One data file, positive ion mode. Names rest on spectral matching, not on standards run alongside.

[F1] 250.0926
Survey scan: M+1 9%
strong (>30%): 127.0127 136.0622 [C5H6N5+] 209.0549 [C7H7N5O3+•]
medium (5-30%): 67.0546 [C5H7+] 72.8866 89.0388 [C7H5+] 119.0359 [C5H3N4+] 128.0622 129.0709 137.0458 [C5H5N4O+] 140.9919 153.0705 183.0280
Interpretation: Likely formula C10H11N5O3 ([M+H]+, ion C10H12N5O3+). Retention time: 146 s. CE 53.
Structure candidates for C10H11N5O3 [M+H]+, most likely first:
  Nc1ncnc2c1ncn2C1C=C(O)C(CO)O1 (in silico): 0.13
  Nc1ncnc2c1ncn2C1OC(CO)C=C1O: 0.11
  Nc1ncnc2c1ncn2C1OC(CO)C2OC21: 0.07
  none of these: 0.69

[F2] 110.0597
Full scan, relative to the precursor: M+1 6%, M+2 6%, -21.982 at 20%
strong (>30%): 65.0389 [C5H5+] 92.0498 [C6H6N+] 110.0603 [precursor]
medium (5-30%): 91.9518 95.9879
weak (<5%): 62.9776
Interpretation: The ion is C6H8NO+. Retention time: 149 s. CE 53.

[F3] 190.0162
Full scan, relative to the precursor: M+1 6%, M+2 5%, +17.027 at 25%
strong (>30%): 65.0389 [C5H5+] 91.9505 92.0497 [C6H6N+] 109.0530 [C6H7NO+•] 110.0604 [C6H8NO+] 127.1305 154.0727 155.0814 190.0167 [precursor]
Interpretation: Likely formula C6H7NO4S ([M+H]+, ion C6H8NO4S+). Retention time: 149 s. CE 53.
Structure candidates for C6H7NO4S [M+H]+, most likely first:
  2-Aminophenyl sulfate, Nc1ccccc1OS(=O)(=O)O: 0.15
  4-aminophenyl hydrogen sulfate, Nc1ccc(OS(=O)(=O)O)cc1: 0.05
  none of these: 0.80

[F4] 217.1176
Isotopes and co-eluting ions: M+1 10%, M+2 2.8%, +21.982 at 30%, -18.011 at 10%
strong (>30%): 56.0499 [C3H6N+] 84.0809 [C5H10N+] 112.0759 [C6H10NO+]
medium (5-30%): 116.1480 125.9088
Interpretation: The ion is C9H17N2O4+. Retention time: 149 s. CE 53.

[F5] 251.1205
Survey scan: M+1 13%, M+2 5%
strong (>30%): 91.0544 [C7H7+] 120.0811 [C8H10N+] 146.0605 [C9H8NO+] 251.1213 [precursor]
medium (5-30%): 61.0111 [C2H5S+] 89.0422 [C4H9S+] 95.0495 [C6H7O+] 103.0544 [C8H7+] 117.0576 118.0654 [C8H8N+] 175.0872 [C10H11N2O+] 203.1192 [C12H15N2O+]
weak (<5%): 93.0699 [C7H9+] 105.0453 [C6H5N2+]
Interpretation: The ion is C13H19N2OS+. Retention time: 155 s. CE 53.

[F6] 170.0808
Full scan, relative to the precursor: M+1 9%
strong (>30%): 55.0547 [C4H7+] 96.0810 [C6H10N+] 124.0761 [C7H10NO+] 170.0816 [precursor]
medium (5-30%): 67.0545 [C5H7+] 69.0338 [C4H5O+] 80.0496 [C5H6N+] 81.0576 82.0653 [C5H8N+] 93.0578 94.0654 [C6H8N+] 95.0494 [C6H7O+] 110.0605 [C6H8NO+] 142.0867 [C7H12NO2+]
Interpretation: The ion is C8H12NO3+. Retention time: 163 s. CE 53.

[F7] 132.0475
strong (>30%): 90.0374 [C3H8NS+]
medium (5-30%): 73.0109 [C3H5S+] 74.0061 [C2H4NS+] 75.0140 86.0967 91.9530
weak (<5%): 79.0133 81.0720 83.9764 91.9482 111.0353
Interpretation: The ion is C5H10NOS+. Retention time: 163 s. CE 53.
Structure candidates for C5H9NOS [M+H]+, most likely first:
  N-(2-methylsulfanylethenyl)acetamide, CSC=CNC(C)=O: 0.35
  none of these: 0.65

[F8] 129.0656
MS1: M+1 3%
strong (>30%): 56.0136 [C2H2NO+] 58.0656 [C3H8N+] 69.0337 [C4H5O+] 71.0132 84.0446 [C4H6NO+] 86.0603 [C4H8NO+] 88.0396 88.0758 129.0660 [precursor]
medium (5-30%): 73.0400 [C2H5N2O+] 83.0606
Interpretation: Formula C5H8N2O2, ion [M+H]+. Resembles 5,6-dihydro thymine (CC1CNC(=O)NC1=O) but not peak for peak; possibly an isomer. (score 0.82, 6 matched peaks). Retention time: 166 s. CE 53.

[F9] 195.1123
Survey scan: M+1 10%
strong (>30%): 86.0603 [C4H8NO+]
medium (5-30%): 110.0606 [C6H8NO+] 195.1135 [precursor]
weak (<5%): 65.0386 89.0595 91.9493 169.8662 182.1666
Interpretation: The ion is C10H15N2O2+. Retention time: 169 s. CE 53.

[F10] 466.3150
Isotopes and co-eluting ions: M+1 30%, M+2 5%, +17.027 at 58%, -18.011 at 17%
strong (>30%): 55.0547 [C4H7+] 67.0545 [C5H7+] 79.0544 [C6H7+] 81.0701 [C6H9+] 91.0545 [C7H7+] 93.0701 [C7H9+] 105.0702 [C8H9+] 119.0860 [C9H11+] 128.0624 141.0703 412.2874 430.2971 448.3066 466.3171 [precursor]
Interpretation: Tentative: glycocholic acid (C26H43NO6, [M+H]+), CC(CCC(=O)NCC(=O)O)C1CCC2C3C(O)CC4CC(O)CCC4(C)C3CC(O)C12C, or a close isomer. Belongs to Lipids and lipid-like molecules / Steroids and steroid derivatives. Retention time: 172 s. CE 53.

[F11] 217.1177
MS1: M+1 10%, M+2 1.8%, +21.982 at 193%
strong (>30%): 70.0654 [C4H8N+]
medium (5-30%): 112.0760 [C6H10NO+]
weak (<5%): 71.0493 91.9520 115.0873 [C5H11N2O+] 116.0705 [C5H10NO2+] 157.0970 [C7H13N2O2+] 175.1084 [C7H15N2O3+]
Interpretation: Tentative: 2,5-Bis(acetylamino)pentanoic acid (C9H16N2O4, [M+H]+), CC(=O)NCCCC(NC(C)=O)C(=O)O, or a close isomer. Class: Carboxylic acids and derivatives. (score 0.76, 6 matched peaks). Retention time: 173 s. CE 53.

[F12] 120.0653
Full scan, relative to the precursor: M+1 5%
strong (>30%): 58.0656 [C3H8N+] 120.0659 [precursor]
medium (5-30%): 103.0632
weak (<5%): 60.0448 74.0604 84.9135 91.9517 102.0555
Interpretation: The ion is C4H10NO3+. Class: Carboxylic acids and derivatives. Retention time: 179 s. CE 53.
Structure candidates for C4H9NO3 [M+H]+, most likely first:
  2-hydroxy-N,N-dimethyl-2-oxoethanamine oxide, C[N+](C)([O-])CC(=O)O (in silico): 0.07
  2-[hydroxy(methyl)amino]propanoic acid, CC(C(=O)O)N(C)O (in silico): 0.04
  none of these: 0.89

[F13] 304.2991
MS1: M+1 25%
strong (>30%): 91.0545 [C7H7+]
medium (5-30%): 58.0656 [C3H8N+] 65.0390 [C5H5+] 212.2381 [C14H30N+] 304.3006 [precursor]
weak (<5%): 91.9515
Interpretation: The ion is C21H38N+. Class: Benzene and substituted derivatives. Retention time: 189 s. CE 53.

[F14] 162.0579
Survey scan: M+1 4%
strong (>30%): 58.0656 [C3H8N+] 58.9955 [C2H3S+]
medium (5-30%): 73.0109 [C3H5S+] 86.9902 [C3H3OS+] 99.0265 [C5H7S+] 105.0008 [C3H5O2S+] 116.0532 [C5H10NS+] 128.0624 162.0587 [precursor]
weak (<5%): 57.9876 68.0498 76.0218 82.0652 145.0325 [C6H9O2S+]
Interpretation: Likely formula C6H11NO2S ([M+H]+, ion C6H12NO2S+). Class: Carboxylic acids and derivatives. Retention time: 192 s. CE 53.
Structure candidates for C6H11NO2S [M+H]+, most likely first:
  CC1(C)NC(C(=O)O)CS1: 0.29
  2-ethyl-1,3-thiazolidine-4-carboxylic acid, CCC1NC(C(=O)O)CS1: 0.24
  6-methylthiomorpholine-3-carboxylic acid, CC1CNC(C(=O)O)CS1: 0.04
  none of these: 0.43

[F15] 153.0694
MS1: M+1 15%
strong (>30%): 115.0546 [C9H7+] 116.0624 153.0703 [precursor]
medium (5-30%): 76.0265 126.0188 127.0544 [C10H7+] 138.0060
weak (<5%): 75.0230 127.0128 145.0653
Interpretation: The ion is C12H9+. Retention time: 192 s. CE 53.

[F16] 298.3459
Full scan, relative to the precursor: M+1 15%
strong (>30%): 298.3475 [precursor]
medium (5-30%): 57.0704 [C4H9+] 58.0656 [C3H8N+] 74.0967 [C4H12N+]
weak (<5%): 69.0705 [C5H9+] 71.0859 [C5H11+] 72.0808 [C4H10N+] 122.1499
Interpretation: The ion is C20H44N+. Class: Organonitrogen compounds. Retention time: 202 s. CE 53.

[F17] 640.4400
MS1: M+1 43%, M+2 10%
strong (>30%): 55.0547 [C4H7+] 57.0705 [C4H9+] 67.0546 [C5H7+] 68.9974 [C3HO2+] 81.0701 [C6H9+] 107.0495 [C7H7O+] 123.0442 [C7H7O2+] 149.0603 [C9H9O2+] 447.3858 [C29H51O3+] 640.4432 [precursor]
medium (5-30%): 79.0545 [C6H7+] 95.0493 [C6H7O+] 125.0600 [C7H9O2+] 163.0764 [C10H11O2+]
Interpretation: Likely formula C35H58O9 ([M+NH4]+, ion C35H62NO9+). Retention time: 205 s. CE 53.
Structure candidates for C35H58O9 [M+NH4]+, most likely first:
  CCCCCCCCCCCCCCCCCCCCCC(=O)Cc1cc(O)cc(OC2OC(C(=O)O)C(O)C(O)C2O)c1 (in silico): 0.22
  none of these: 0.78

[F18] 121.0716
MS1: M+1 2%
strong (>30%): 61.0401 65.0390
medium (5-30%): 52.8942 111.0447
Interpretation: The ion is C2H9N4O2+. Retention time: 208 s. CE 53.

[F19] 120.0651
strong (>30%): 58.0656 [C3H8N+] 120.0658 [precursor]
medium (5-30%): 103.0630
weak (<5%): 61.0401 62.0820 65.0389 91.9492
Interpretation: The ion is C4H10NO3+. Class: Carboxylic acids and derivatives. Retention time: 208 s. CE 53.
Structure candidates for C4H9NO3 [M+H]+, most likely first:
  2-hydroxy-N,N-dimethyl-2-oxoethanamine oxide, C[N+](C)([O-])CC(=O)O (in silico): 0.07
  2-[hydroxy(methyl)amino]propanoic acid, CC(C(=O)O)N(C)O (in silico): 0.04
  none of these: 0.89

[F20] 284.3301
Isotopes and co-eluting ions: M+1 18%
strong (>30%): 60.0812 [C3H10N+] 284.3320 [precursor]
medium (5-30%): 57.0703 [C4H9+] 58.0655 [C3H8N+]
weak (<5%): 55.0547 [C4H7+] 71.0858 [C5H11+] 85.1008 [C6H13+] 91.9510 94.8832 124.9052 131.8914 161.8174
Interpretation: Likely formula C19H42N ([M]+, ion C19H42N+). Class: Organonitrogen compounds. Retention time: 211 s. CE 53.
Structure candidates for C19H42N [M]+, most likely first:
  cetrimonium, CCCCCCCCCCCCCCCC[N+](C)(C)C: 0.17
  none of these: 0.83

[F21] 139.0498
strong (>30%): 75.0232 79.0419 [C5H5N+•] 106.0291 139.0506 [precursor]
medium (5-30%): 51.0235 [C4H3+] 65.0264 [C4H3N+•] 78.0342 [C5H4N+] 95.0369 [C5H5NO+•] 96.0447 [C5H6NO+] 129.0104
Interpretation: The ion is C6H7N2O2+. Class: Pyridines and derivatives. Retention time: 212 s. CE 53.

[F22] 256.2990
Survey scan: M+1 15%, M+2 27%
strong (>30%): 256.3007 [precursor]
medium (5-30%): 57.0703 [C4H9+] 58.0656 [C3H8N+] 71.0857 [C5H11+] 215.2567
weak (<5%): 84.0810 95.8737 158.8792
Interpretation: The ion is C17H38N+. Class: Organonitrogen compounds. Retention time: 221 s. CE 53.

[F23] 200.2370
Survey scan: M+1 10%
strong (>30%): 57.0703 [C4H9+] 200.2379 [precursor]
medium (5-30%): 71.0857 [C5H11+]
weak (<5%): 87.9509
Interpretation: The ion is C13H30N+. Class: Organonitrogen compounds. Retention time: 234 s. CE 53.

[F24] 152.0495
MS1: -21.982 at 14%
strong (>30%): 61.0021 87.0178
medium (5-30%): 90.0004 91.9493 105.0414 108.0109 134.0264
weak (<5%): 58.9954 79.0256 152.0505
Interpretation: Unknown. Retention time: 238 s. CE 53.

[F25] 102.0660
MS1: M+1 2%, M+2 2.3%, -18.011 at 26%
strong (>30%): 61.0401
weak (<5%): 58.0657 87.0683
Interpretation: The ion is C3H8N3O+. Retention time: 250 s. CE 53.

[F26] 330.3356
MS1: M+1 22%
strong (>30%): 330.3376 [precursor]
medium (5-30%): 57.0704 [C4H9+] 70.0654 88.0758 102.0918 106.0867 312.3271 [C20H42NO+]
weak (<5%): 50.9153 58.0657 66.0906 71.0858 [C5H11+] 117.8823 237.1800
Interpretation: The ion is C20H44NO2+. Retention time: 250 s. CE 53.

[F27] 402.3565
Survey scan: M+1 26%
strong (>30%): 57.0704 [C4H9+] 283.2639 [C18H35O2+] 402.3588 [precursor]
medium (5-30%): 55.0548 [C4H7+] 67.0545 [C5H7+] 69.0705 [C5H9+] 71.0860 [C5H11+] 73.0288 [C3H5O2+] 85.1013 [C6H13+] 95.0859 [C7H11+] 109.1020 [C8H13+] 127.0125 141.0710 142.0787
Interpretation: The ion is C23H48NO4+. Retention time: 250 s. CE 53.
Structure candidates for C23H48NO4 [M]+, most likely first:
  2-hexadecanoyloxyethyl-bis(2-hydroxyethyl)-methylazanium, CCCCCCCCCCCCCCCC(=O)OCC[N+](C)(CCO)CCO: 0.37
  none of these: 0.63

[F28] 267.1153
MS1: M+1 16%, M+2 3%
strong (>30%): 105.0703 [C8H9+] 120.0811 [C8H10N+] 147.0918 [C9H11N2+] 235.0907 [C12H15N2OS+] 267.1165 [precursor]
medium (5-30%): 59.0496 [C3H7O+] 61.0111 [C2H5S+] 79.0546 [C6H7+] 103.0216 [C4H7OS+] 103.0542 [C8H7+] 118.0654 [C8H8N+] 127.0128 132.0688 [C8H8N2+•] 205.0807 [C11H13N2S+]
Interpretation: Likely formula C13H18N2O2S ([M+H]+, ion C13H19N2O2S+). Retention time: 254 s. CE 53.

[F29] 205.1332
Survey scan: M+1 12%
strong (>30%): 105.0702 [C8H9+] 117.0576 [C8H7N+•] 132.0811 [C9H10N+] 205.1341 [precursor]
medium (5-30%): 57.0340 [C3H5O+] 74.0602 [C3H8NO+] 79.0546 [C6H7+] 95.0493 [C6H7O+] 103.0546 [C8H7+] 107.0734 120.0809 [C8H10N+] 123.0810 [C8H11O+] 149.1076 [C9H13N2+] 161.1084 [C10H13N2+]
Interpretation: Likely formula C12H16N2O ([M+H]+, ion C12H17N2O+). Class: Benzene and substituted derivatives. Retention time: 257 s. CE 53.

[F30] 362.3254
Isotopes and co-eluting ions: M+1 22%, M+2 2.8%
strong (>30%): 70.0654 [C4H8N+] 300.2902 [C18H38NO2+] 362.3273 [precursor]
medium (5-30%): 57.0704 [C4H9+] 86.0966 [C5H12N+] 132.1024 [C6H14NO2+] 146.1180 [C7H16NO2+] 212.2377 [C14H30N+]
weak (<5%): 58.0656 [C3H8N+] 71.0858 [C5H11+] 72.0808 [C4H10N+] 84.0808 [C5H10N+] 91.9495 238.2536
Interpretation: The ion is C20H44NO4+. Class: Organonitrogen compounds. Retention time: 260 s. CE 53.

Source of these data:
Source: Rattus norvegicus
MS platform: Thermo Q Exactive Orbitrap
Run details: health: control (group housed); material: serum; time: 3 weeks treatment; treatment: vehicle (saline); group: Control; chromatography: HILIC; SeQuant ZIC-HILIC (150 x 2.1mm,5um)
Project: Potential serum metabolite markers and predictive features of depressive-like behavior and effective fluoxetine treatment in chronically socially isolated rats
